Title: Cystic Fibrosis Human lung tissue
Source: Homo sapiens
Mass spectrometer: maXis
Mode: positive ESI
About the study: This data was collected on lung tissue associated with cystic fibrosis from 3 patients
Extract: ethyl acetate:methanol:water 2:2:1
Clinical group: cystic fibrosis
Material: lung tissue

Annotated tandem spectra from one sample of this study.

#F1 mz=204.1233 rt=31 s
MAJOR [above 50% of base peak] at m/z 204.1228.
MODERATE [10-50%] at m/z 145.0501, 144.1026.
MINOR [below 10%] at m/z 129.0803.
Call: Composition C9H18NO4+; not identified further. (p = 0.98).
Peak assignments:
m/z 144.1026 C7H14NO2+ loss of C2H4O2
m/z 145.0501 C6H9O4+ loss of C3H9N
m/z 204.1228 C9H18NO4+ (precursor)

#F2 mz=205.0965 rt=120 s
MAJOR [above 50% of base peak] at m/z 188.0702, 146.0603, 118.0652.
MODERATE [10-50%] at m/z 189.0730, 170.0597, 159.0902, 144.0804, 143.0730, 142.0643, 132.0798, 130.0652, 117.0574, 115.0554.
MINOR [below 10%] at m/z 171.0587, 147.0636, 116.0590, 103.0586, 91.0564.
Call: Putatively Tryptophan (C11H12N2O2, [M+H]+): c1ccc2c(CC(N)C(=O)O)c[nH]c2c1.
Peak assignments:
m/z 115.0554 C9H7+ loss of C2H6N2O2
m/z 117.0574 C8H7N+•
m/z 118.0652 C8H8N+ from *c1c[nH]c2ccccc12
m/z 130.0652 C9H8N+ indolylmethyl (quinolinium)
m/z 132.0798 C9H10N+ from *Cc1c[nH]c2ccccc12
m/z 142.0643 C10H8N+ loss of CH5NO2
m/z 143.0730 C10H9N+•
m/z 144.0804 C10H10N+ loss of CH3NO2
m/z 146.0603 C9H8NO+ loss of C2H5NO
m/z 170.0597 C11H8NO+ loss of H2O + NH3
m/z 188.0702 C11H10NO2+ loss of NH3

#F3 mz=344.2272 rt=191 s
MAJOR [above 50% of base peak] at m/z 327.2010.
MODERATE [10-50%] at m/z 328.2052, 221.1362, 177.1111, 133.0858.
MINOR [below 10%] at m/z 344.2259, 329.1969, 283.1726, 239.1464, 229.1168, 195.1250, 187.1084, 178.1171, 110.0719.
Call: C14H30O8, seen as [M+NH4]+; assigned to heptaethylene glycol, OCCOCCOCCOCCOCCOCCOCCO. Class: Organooxygen compounds. (p = 0.95).
Peak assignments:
m/z 133.0858 C6H13O3+ from *CCOCCOCCO
m/z 177.1111 C8H17O4+ from *CCOCCOCCOCCO
m/z 327.2010 C14H31O8+ loss of NH3
m/z 344.2259 C14H34NO8+ (precursor)
Possible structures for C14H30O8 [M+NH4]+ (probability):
heptaethylene glycol, OCCOCCOCCOCCOCCOCCOCCO (0.95)
other (0.05)

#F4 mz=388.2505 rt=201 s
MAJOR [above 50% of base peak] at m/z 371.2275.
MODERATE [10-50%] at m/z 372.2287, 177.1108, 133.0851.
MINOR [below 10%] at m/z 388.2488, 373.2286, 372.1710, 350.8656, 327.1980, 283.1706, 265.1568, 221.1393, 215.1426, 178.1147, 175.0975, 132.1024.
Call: No annotation.

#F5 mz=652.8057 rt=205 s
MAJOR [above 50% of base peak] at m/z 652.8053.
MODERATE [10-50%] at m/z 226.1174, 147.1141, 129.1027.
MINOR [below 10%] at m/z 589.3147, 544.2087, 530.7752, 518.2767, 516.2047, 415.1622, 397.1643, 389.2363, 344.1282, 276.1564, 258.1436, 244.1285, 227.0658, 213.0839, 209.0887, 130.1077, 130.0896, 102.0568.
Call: No annotation.
